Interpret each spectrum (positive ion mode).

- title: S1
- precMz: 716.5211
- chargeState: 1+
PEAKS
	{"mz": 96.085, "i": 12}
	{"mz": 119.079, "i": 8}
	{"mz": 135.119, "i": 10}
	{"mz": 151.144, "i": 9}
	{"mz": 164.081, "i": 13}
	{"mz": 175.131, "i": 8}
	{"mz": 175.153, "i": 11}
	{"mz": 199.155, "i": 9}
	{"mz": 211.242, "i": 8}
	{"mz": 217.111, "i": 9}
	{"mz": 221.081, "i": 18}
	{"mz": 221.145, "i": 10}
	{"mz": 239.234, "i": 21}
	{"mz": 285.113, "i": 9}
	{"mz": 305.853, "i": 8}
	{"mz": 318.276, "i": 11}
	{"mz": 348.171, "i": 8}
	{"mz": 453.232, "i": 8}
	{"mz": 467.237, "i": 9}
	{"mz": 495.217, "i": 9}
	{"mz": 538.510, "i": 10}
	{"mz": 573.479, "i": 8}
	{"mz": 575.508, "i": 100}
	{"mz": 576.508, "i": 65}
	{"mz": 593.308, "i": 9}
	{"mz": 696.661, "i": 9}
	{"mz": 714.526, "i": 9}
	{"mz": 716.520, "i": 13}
Fragment formulas: 576.508 C33H71NO4P+, 239.234 C16H31O+, 221.081 C12H13O4+. Lipid: PE 34:2 (C39H74NO8P, [M+H]+). It comes off at 9.1 min.

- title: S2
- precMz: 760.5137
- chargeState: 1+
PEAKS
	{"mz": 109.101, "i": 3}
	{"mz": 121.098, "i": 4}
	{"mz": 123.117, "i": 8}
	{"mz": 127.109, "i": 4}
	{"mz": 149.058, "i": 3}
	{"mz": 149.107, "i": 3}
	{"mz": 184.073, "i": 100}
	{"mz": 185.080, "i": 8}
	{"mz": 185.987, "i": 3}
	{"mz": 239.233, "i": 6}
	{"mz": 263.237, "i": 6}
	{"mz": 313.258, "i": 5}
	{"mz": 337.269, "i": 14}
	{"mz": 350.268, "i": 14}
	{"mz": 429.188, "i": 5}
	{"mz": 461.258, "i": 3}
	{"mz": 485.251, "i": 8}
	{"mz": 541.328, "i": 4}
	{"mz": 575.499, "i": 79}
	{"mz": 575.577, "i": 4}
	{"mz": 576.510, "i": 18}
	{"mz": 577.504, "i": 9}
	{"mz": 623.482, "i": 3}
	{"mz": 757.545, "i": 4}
Level 3: PS 34:2 | C40H74NO10P | [M+H]+. Only the total of carbons and double bonds is known. It comes off at 9.1 min.

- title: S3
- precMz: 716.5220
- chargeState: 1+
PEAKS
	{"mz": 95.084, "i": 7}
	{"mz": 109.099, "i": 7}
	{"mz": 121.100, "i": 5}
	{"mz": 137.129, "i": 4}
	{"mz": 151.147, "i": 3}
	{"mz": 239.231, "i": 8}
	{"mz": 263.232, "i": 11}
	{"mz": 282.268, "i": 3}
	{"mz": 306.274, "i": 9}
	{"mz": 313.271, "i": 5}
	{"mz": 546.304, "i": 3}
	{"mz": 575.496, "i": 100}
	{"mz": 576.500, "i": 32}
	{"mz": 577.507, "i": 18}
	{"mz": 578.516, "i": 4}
phosphatidylethanolamine; PE 34:2; C39H74NO8P; [M+H]+. It comes off at 7.9 min.

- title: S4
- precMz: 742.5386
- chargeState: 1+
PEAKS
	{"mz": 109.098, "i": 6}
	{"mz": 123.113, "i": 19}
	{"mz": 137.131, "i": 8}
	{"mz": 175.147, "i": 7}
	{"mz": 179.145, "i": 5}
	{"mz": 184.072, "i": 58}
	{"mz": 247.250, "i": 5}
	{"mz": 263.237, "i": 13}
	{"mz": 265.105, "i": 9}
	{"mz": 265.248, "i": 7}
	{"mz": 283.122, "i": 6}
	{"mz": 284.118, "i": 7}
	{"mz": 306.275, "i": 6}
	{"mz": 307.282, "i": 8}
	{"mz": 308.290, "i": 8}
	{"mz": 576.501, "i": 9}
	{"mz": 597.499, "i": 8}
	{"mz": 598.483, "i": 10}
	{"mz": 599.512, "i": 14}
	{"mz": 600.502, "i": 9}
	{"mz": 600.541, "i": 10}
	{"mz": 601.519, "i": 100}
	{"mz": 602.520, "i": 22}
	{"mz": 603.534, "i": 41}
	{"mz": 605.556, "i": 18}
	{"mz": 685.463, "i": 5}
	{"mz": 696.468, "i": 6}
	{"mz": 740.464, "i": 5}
Peaks explained: 603.534 C39H71O4+, 601.519 C39H69O4+, 184.072 C5H15NO4P+. Composition C41H77NO8P+; not identified further. Likely class: Glycerophospholipids. It comes off at 8.6 min.

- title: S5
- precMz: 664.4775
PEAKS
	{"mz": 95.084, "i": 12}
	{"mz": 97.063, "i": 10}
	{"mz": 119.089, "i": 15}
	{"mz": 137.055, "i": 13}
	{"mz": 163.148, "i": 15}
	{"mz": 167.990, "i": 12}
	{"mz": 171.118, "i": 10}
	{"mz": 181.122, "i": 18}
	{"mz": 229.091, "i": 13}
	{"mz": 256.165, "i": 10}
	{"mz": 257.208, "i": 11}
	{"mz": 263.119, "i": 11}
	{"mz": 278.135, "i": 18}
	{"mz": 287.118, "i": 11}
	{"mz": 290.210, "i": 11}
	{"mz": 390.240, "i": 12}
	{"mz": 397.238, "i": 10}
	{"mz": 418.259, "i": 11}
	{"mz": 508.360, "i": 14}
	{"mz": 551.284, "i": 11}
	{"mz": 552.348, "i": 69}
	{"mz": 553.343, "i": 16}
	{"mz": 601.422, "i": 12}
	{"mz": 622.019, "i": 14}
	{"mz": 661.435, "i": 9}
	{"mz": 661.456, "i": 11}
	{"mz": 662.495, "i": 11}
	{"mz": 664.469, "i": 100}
No confident match or formula. It comes off at 9.1 min.

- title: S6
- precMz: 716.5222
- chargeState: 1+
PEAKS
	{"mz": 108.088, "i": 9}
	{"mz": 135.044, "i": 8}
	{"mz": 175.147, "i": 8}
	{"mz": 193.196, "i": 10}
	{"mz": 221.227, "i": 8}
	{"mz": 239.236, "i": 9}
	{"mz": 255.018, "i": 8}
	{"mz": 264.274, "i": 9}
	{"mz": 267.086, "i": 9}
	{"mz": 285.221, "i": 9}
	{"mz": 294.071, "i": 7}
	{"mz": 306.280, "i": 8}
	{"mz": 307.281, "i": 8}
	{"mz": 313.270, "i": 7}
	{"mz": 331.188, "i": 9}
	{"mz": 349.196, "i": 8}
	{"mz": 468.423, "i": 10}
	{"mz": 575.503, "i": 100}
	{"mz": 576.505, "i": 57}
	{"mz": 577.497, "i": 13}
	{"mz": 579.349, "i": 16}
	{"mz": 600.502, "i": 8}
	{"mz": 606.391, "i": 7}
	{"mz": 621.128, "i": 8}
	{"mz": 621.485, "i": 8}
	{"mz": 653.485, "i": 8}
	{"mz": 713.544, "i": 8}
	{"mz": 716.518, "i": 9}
Fragments are those of a phosphatidylethanolamine. Mass fits PE 34:2, C39H74NO8P, as [M+H]+. It comes off at 9.1 min.

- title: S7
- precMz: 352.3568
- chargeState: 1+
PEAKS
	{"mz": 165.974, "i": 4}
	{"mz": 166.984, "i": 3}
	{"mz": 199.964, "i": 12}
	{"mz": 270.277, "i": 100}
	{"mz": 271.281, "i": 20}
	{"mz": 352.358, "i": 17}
Ion C23H46NO+, likely [M+H]+ of C23H45NO; structure open. It comes off at 8.5 min.
Ranked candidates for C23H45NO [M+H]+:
  N-cyclohexylheptadecanamide, CCCCCCCCCCCCCCCCC(=O)NC1CCCCC1 (0.25)
  CCCCCCCCCCCCCCCC(=O)N(C)C1CCCCC1 (in silico) (0.04)
  not listed (0.71)

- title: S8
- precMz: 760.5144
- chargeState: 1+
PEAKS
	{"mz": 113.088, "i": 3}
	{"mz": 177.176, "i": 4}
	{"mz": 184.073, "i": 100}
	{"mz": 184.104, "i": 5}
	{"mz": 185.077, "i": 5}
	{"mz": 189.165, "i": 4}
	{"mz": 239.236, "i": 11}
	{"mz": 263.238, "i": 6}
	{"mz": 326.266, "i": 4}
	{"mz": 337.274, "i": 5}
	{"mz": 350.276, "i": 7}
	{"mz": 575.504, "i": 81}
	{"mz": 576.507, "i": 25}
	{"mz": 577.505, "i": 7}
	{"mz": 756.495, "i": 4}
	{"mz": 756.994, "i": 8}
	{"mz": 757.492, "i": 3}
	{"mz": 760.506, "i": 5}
[M+H]+ of PS 34:2, C40H74NO10P (rule-based lipid annotation). It comes off at 8.9 min.

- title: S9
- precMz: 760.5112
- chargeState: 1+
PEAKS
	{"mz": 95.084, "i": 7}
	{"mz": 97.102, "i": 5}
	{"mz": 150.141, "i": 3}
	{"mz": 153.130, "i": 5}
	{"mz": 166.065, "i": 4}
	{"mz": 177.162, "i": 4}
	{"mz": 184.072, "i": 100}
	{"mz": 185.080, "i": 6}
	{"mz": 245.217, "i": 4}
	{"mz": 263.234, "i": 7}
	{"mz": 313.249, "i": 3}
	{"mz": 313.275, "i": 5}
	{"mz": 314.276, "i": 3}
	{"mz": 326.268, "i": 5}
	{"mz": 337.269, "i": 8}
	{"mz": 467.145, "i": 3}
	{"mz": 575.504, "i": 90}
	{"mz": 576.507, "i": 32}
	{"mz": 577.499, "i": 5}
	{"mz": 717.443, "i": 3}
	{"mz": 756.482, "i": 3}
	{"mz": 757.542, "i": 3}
PS 34:2, C40H74NO10P, [M+H]+; phosphatidylserine by its class-specific fragments. It comes off at 9.0 min.

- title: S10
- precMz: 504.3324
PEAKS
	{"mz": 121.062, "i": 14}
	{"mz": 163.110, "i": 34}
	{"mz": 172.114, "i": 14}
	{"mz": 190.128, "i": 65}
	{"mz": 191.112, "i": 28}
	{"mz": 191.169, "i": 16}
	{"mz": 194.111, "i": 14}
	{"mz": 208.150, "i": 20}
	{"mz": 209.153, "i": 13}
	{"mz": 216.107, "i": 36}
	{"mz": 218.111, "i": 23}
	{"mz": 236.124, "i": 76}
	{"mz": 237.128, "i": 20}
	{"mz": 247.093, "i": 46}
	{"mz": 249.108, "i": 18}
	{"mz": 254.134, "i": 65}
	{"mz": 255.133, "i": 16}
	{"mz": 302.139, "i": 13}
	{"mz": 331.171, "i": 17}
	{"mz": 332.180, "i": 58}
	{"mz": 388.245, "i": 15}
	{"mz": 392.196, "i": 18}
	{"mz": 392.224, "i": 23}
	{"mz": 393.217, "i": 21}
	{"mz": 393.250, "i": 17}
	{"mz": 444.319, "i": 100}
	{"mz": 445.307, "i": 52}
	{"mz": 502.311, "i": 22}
No annotation. It comes off at 7.6 min.

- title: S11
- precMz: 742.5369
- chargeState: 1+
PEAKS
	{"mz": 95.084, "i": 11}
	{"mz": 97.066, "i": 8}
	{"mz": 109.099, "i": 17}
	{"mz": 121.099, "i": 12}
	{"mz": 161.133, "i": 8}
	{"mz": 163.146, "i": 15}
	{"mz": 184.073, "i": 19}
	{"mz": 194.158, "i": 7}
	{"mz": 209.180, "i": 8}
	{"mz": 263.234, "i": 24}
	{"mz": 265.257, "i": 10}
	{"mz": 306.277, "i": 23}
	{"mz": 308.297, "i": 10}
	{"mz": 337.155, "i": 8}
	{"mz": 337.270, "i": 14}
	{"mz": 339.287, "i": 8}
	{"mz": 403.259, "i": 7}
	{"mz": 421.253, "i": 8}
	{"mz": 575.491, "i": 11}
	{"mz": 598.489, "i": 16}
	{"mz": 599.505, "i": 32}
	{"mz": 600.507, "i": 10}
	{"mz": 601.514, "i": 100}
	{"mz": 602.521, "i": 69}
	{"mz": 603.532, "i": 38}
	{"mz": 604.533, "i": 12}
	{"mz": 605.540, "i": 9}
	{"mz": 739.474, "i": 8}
Composition C41H77NO8P+; not identified further. It comes off at 8.1 min.

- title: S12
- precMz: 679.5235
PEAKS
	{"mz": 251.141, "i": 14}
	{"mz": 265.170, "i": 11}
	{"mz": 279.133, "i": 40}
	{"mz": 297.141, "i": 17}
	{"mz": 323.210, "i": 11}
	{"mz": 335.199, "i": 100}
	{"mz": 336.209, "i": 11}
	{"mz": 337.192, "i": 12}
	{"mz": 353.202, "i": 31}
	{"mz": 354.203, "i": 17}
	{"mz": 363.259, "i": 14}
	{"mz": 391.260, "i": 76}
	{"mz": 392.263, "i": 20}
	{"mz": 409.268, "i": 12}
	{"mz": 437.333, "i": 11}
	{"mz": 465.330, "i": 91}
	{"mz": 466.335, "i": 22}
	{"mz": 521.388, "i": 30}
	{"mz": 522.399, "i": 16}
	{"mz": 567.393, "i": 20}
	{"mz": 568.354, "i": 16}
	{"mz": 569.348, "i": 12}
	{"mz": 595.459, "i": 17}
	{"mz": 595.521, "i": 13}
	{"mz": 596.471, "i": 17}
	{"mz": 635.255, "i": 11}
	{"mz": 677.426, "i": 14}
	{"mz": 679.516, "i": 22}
No confident match or formula. It comes off at 9.2 min.

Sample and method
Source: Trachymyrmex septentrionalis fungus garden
Instrument: maXis
Run details: material: fungus garden; method: C18 UHPLC, maXis Q-TOF ESI; extract: DCM:MeOH 2:1
Study: 20180213 NSF FGA metadata MassIVE
